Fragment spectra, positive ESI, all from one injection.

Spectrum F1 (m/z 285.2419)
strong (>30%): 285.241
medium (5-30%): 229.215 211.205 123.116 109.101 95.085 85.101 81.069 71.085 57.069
Fragments: 229.215 C14H29O2+, 95.085 C7H11+. C17H34O4, seen as [M+H-H2O]+: MG 14:0. (monoacylglycerol). Observed at 546 s.

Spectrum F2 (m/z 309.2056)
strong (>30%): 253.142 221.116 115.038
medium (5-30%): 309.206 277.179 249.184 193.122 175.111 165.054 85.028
The ion is C18H29O4+. Observed at 561 s.

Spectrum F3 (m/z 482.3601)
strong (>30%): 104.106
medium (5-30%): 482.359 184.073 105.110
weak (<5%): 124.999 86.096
Marker ions: 184.073 phosphocholine head group, 104.106 choline. Lipid LPC O-16:0 (C24H52NO6P, [M+H]+), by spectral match. Compound class: ether lysophosphatidylcholine. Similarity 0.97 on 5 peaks. Observed at 570 s.

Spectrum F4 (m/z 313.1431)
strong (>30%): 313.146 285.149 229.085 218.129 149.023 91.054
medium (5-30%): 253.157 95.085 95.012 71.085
Fragments: 229.085 C14H13O3+, 149.023 C8H5O3+, 95.085 C7H11+, 95.012 C5H3O2+, 91.054 C7H7+, 71.085 C5H11+. The ion is C19H21O4+. Observed at 579 s.

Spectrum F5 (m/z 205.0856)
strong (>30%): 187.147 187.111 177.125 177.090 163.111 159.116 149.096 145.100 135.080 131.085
Fragments: 149.096 C10H13O+, 135.080 C9H11O+. The ion is C12H13O3+. Possibly formed in the source. Observed at 585 s.

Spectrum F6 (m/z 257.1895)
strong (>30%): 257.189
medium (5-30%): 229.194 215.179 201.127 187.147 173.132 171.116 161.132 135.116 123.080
Fragments: 215.179 C16H23+, 173.132 C13H17+, 135.116 C10H15+. The ion is C18H25O+. Observed at 592 s.

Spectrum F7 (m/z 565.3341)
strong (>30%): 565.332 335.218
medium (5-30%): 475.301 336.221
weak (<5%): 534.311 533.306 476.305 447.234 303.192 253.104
Assigned ions: 533.306 C28H46NaO8+, 475.301 C26H44NaO6+, 335.218 C18H32NaO4+, 303.192 C17H28NaO3+, 253.104 C11H18NaO5+. Likely formula C29H50O9 ([M+Na]+, ion C29H50NaO9+). Observed at 595 s.

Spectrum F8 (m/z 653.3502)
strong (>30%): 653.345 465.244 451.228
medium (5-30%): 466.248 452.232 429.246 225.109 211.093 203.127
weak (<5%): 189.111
Peaks explained: 465.244 C23H38NaO8+, 451.228 C22H36NaO8+. Likely formula C32H54O12 ([M+Na]+, ion C32H54NaO12+). Observed at 607 s.

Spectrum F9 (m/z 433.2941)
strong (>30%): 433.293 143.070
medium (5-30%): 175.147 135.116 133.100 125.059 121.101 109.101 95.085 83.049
Fragment formulas: 175.147 C13H19+, 143.070 C7H11O3+, 135.116 C10H15+, 125.059 C7H9O2+, 121.101 C9H13+, 83.049 C5H7O+. The ion is C26H41O5+. Observed at 612 s.

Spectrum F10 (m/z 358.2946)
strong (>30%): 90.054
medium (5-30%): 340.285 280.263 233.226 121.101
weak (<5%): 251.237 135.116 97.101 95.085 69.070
Peaks explained: 280.263 C18H34NO+, 233.226 C17H29+, 135.116 C10H15+, 121.101 C9H13+, 97.101 C7H13+, 90.054 C3H8NO2+. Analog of 2-(3-hydroxyheptadecanamido)acetic acid (CCCCCCCCCCCCCCC(O)CC(=O)NCC(=O)O); mass difference +14.0157, +CH2. That gives C20H39NO4 ([M+H]+). Reads as one more CH2 (methylated form or homolog). The link is tentative. Observed at 614 s.

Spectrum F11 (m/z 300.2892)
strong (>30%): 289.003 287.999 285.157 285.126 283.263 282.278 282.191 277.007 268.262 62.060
Fragment formulas: 282.278 C18H36NO+, 62.060 C2H8NO+. N-acylethanolamine; NAE 16:0; C18H37NO2; [M+H]+. The spectrum gives chain length, not branching or attachment site. Observed at 614 s.

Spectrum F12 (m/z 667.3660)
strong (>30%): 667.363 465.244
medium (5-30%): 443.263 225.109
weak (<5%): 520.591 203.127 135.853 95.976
Likely formula C33H56O12 ([M+Na]+, ion C33H56NaO12+). Observed at 615 s.
Chance of each structure for C33H56O12 [M+Na]+: COC(=O)CCCCCCCC(=O)OCC(COC(=O)CCCCCCCC(=O)OC)OC(=O)CCCCCCCC(=O)OC (in silico) (20%); other (80%)

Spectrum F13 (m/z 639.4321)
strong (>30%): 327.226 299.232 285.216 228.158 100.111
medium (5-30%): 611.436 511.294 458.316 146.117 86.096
Peaks explained: 327.226 C17H31N2O4+, 299.232 C16H31N2O3+. Likely formula C33H58N4O8 ([M+H]+, ion C33H59N4O8+). Class: Peptidomimetics. Observed at 618 s.
Chance of each structure for C33H58N4O8 [M+H]+: Sporidesmolide-I, CC(C)CC1N=C(O)C(C(C)C)N=C(O)C(C(C)C)OC(=O)C(CC(C)C)N(C)C(=O)C(C(C)C)N=C(O)C(C(C)C)OC1=O (30%); CC(C)CC1NC(=O)C(C(C)C)NC(=O)CC(C)COC(=O)C(CC(C)C)N(C)C(=O)C(C(C)C)NC(=O)C(C(C)C)OC1=O (15%); other (55%)

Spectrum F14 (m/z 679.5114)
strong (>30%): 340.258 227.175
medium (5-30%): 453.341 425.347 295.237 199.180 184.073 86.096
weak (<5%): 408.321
Fragments: 453.341 C24H45N4O4+, 340.258 C18H34N3O3+, 227.175 C12H23N2O2+, 199.180 C11H23N2O+. The ion is C36H67N6O6+. Class: Carboxylic acids and derivatives. Observed at 621 s.

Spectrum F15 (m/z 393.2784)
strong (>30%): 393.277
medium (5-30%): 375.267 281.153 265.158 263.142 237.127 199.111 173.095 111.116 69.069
Main product ions: 375.267 C27H35O+, 265.158 C19H21O+, 237.127 C17H17O+, 199.111 C14H15O+. The ion is C27H37O2+. Observed at 625 s.

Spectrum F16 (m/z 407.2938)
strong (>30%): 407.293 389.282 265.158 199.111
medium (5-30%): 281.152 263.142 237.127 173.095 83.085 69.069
Fragments: 389.282 C28H37O+, 265.158 C19H21O+. The ion is C28H39O2+. Observed at 635 s.

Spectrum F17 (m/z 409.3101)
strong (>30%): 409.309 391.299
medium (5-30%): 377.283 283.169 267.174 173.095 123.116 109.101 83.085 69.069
Assigned ions: 391.299 C28H39O+, 283.169 C19H23O2+, 267.174 C19H23O+, 173.095 C12H13O+, 109.101 C8H13+, 69.069 C5H9+. The ion is C28H41O2+. Observed at 652 s.

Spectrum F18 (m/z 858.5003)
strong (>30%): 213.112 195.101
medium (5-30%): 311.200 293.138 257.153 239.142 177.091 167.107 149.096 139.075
Main product ions: 257.153 C17H21O2+, 213.112 C11H17O4+, 195.101 C11H15O3+, 177.091 C11H13O2+, 149.096 C10H13O+, 139.075 C8H11O2+. The ion is C47H72NO13+. Observed at 653 s.

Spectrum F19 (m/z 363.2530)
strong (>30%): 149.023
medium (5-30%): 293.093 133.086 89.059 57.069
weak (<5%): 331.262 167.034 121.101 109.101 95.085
Fragments: 149.023 C8H5O3+, 57.069 C4H9+. The ion is C22H35O4+. Class: Benzene and substituted derivatives. Observed at 655 s.

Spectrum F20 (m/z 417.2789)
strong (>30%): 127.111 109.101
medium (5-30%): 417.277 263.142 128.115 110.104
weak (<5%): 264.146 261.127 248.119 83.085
Main product ions: 263.142 C19H19O+, 261.127 C19H17O+, 127.111 C8H15O+, 109.101 C8H13+. Precursor ion composition C29H37O2+; no structure assigned. Observed at 655 s.

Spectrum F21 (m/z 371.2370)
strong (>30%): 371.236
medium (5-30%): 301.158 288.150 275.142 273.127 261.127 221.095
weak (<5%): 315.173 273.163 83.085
Peaks explained: 301.158 C22H21O+, 273.127 C20H17O+, 261.127 C19H17O+, 221.095 C16H13O+. Ion formula probably C27H31O+. Observed at 656 s.

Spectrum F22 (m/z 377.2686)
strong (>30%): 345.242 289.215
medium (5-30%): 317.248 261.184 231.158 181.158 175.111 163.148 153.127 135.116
Assigned ions: 345.242 C22H33O3+, 289.215 C19H29O2+. The ion is C23H37O4+. Observed at 656 s.

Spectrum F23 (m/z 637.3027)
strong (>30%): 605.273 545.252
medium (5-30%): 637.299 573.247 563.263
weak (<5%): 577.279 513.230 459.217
Peaks explained: 605.273 C36H37N4O5+, 545.252 C34H33N4O3+. Likely formula C37H40N4O6 ([M+H]+, ion C37H41N4O6+). Class: Tetrapyrroles and derivatives. Observed at 668 s.
Chance of each structure for C37H40N4O6 [M+H]+: C=Cc1c(C)c2cc3nc(c(CC(=O)OC)c4nc(cc5[nH]c(cc1[nH]2)c(C)c5CC)C(C)=C4C(=O)OC)C(=CCC(=O)OC)C3C (26%); C=Cc1c(C)c2cc3nc(c(CCC(=O)OC)c4nc(cc5[nH]c(cc1[nH]2)c(C)c5CC)C(C)=C4C(=O)OC)C(CCC(=O)O)=C3C (3%); other (71%)

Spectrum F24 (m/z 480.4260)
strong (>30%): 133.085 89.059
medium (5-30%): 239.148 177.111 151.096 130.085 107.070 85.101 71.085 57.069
Fragment formulas: 239.148 C10H23O6+, 85.101 C6H13+. Likely formula C26H54O6 ([M+NH4]+, ion C26H58NO6+). Class: Organooxygen compounds. Observed at 669 s.
Chance of each structure for C26H54O6 [M+NH4]+: 2-[2-[2-[2-(2-hexadecoxyethoxy)ethoxy]ethoxy]ethoxy]ethanol, CCCCCCCCCCCCCCCCOCCOCCOCCOCCOCCO (48%); other (52%)

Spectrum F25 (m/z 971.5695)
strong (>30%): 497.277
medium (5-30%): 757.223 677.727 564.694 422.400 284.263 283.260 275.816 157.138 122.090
Unknown. Observed at 676 s.

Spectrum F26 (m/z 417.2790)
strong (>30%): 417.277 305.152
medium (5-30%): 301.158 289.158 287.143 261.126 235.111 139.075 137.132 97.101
Fragments: 305.152 C21H21O2+, 261.126 C19H17O+, 97.101 C7H13+. Level 4: C29H37O2+. Observed at 685 s.

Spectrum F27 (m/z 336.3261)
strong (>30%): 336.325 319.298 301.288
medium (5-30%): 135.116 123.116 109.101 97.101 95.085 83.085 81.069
Main product ions: 319.298 C22H39O+, 301.288 C22H37+, 109.101 C8H13+, 95.085 C7H11+. The ion is C22H42NO+. Observed at 686 s.

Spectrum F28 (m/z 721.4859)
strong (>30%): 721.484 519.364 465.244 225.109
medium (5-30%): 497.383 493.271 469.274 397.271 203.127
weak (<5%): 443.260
Fragment formulas: 519.364 C29H52NaO6+, 497.383 C29H53O6+, 465.244 C23H38NaO8+, 225.109 C10H18NaO4+. Likely formula C39H70O10 ([M+Na]+, ion C39H70NaO10+). Class: Glycerolipids. Observed at 727 s.
Chance of each structure for C39H70O10 [M+Na]+: CCCCCCCCCCCCCCCC(=O)OCC(COC(=O)CCCCCCCC(=O)OC)OC(=O)CCCCCCCC(=O)OC (in silico) (16%); CCCCCCCCCCCCCCCC(=O)OC(COC(=O)CCCCCCCC(=O)OC)COC(=O)CCCCCCCC(=O)OC (in silico) (5%); other (79%)

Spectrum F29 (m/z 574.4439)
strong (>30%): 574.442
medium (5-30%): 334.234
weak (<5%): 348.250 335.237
Peaks explained: 348.250 C19H35NNaO3+, 334.234 C18H33NNaO3+. Likely formula C33H61NO5 ([M+Na]+, ion C33H61NNaO5+). Class: Carboxylic acids and derivatives. Observed at 753 s.
Chance of each structure for C33H61NO5 [M+Na]+: CC(C)CCCCCCCC=CCCC(=O)OC(CCCCCCCCCCC(C)C)CC(=O)NCC(=O)O (24%); 2-[8-[(Z)-pentadec-9-enoyl]oxyhexadecanoylamino]acetic acid, CCCCCC=CCCCCCCCC(=O)OC(CCCCCCCC)CCCCCCC(=O)NCC(=O)O (13%); other (63%)

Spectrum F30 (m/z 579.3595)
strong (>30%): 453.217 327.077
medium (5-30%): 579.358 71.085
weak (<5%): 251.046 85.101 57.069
Main product ions: 453.217 C27H34O4P+, 327.077 C18H16O4P+, 85.101 C6H13+, 71.085 C5H11+. Likely formula C36H51O4P ([M+H]+, ion C36H52O4P+). Class: Organic phosphoric acids and derivatives. Observed at 754 s.
Chance of each structure for C36H51O4P [M+H]+: bis(4-nonylphenyl) phenyl phosphate, CCCCCCCCCc1ccc(OP(=O)(Oc2ccccc2)Oc2ccc(CCCCCCCCC)cc2)cc1 (5%); bis(2-nonylphenyl) phenyl phosphate, CCCCCCCCCc1ccccc1OP(=O)(Oc1ccccc1)Oc1ccccc1CCCCCCCCC (5%); other (90%)

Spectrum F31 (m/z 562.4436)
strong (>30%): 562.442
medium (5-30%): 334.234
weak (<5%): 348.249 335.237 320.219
Fragments: 348.249 C19H35NNaO3+, 334.234 C18H33NNaO3+, 320.219 C17H31NNaO3+. Likely formula C32H61NO5 ([M+Na]+, ion C32H61NNaO5+). Class: Carboxylic acids and derivatives. Observed at 760 s.
Chance of each structure for C32H61NO5 [M+Na]+: 2-(8-tetradecanoyloxyhexadecanoylamino)acetic acid, CCCCCCCCCCCCCC(=O)OC(CCCCCCCC)CCCCCCC(=O)NCC(=O)O (14%); CC(C)CCCCCCCCCCC(=O)OC(CCCCCCCCCCC(C)C)CC(=O)NCC(=O)O (7%); CCCCCCCCCCCCCC(=O)OC(CCCCCCCCCCCCC)CC(=O)NCC(=O)O (in silico) (6%); other (73%)

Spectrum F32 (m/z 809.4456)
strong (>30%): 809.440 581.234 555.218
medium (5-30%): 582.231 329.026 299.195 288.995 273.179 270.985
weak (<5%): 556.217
Unassigned. Observed at 763 s.

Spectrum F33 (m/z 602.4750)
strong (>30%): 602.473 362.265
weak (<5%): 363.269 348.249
Assigned ions: 362.265 C20H37NNaO3+, 348.249 C19H35NNaO3+. Likely formula C35H65NO5 ([M+Na]+, ion C35H65NNaO5+). Class: Carboxylic acids and derivatives. Observed at 811 s.
Chance of each structure for C35H65NO5 [M+Na]+: COC(=O)CNC(=O)CC(CCCCCCCCCCCC(C)C)OC(=O)CCC=CCCCCCCCC(C)C (13%); 2-[9-[(Z)-pentadec-9-enoyl]oxyoctadecanoylamino]acetic acid, CCCCCC=CCCCCCCCC(=O)OC(CCCCCCCCC)CCCCCCCC(=O)NCC(=O)O (12%); CC(C)CCCCCCCC=CCCC(=O)OC(CCCCCCCCCCCCC(C)C)CC(=O)NCC(=O)O (in silico) (7%); other (68%)

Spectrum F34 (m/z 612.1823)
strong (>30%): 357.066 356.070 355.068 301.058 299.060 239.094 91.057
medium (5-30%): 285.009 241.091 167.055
Unassigned. Observed at 823 s.

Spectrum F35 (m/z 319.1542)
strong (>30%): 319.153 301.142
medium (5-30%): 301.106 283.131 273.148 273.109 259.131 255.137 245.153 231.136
Fragments: 301.142 C18H21O4+, 273.148 C17H21O3+, 255.137 C17H19O2+. The ion is C18H23O5+. Observed at 959 s.

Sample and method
Source given for the study: environmental samples
Mass spectrometer: LTQ Orbitrap Elite
Extract: PPL solid-phase extraction
Method: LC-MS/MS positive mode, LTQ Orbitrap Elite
Latitude and longitude as deposited: 32.87 N, 117.26 W
Material: seawater or river water
Setting: surf zone
Title: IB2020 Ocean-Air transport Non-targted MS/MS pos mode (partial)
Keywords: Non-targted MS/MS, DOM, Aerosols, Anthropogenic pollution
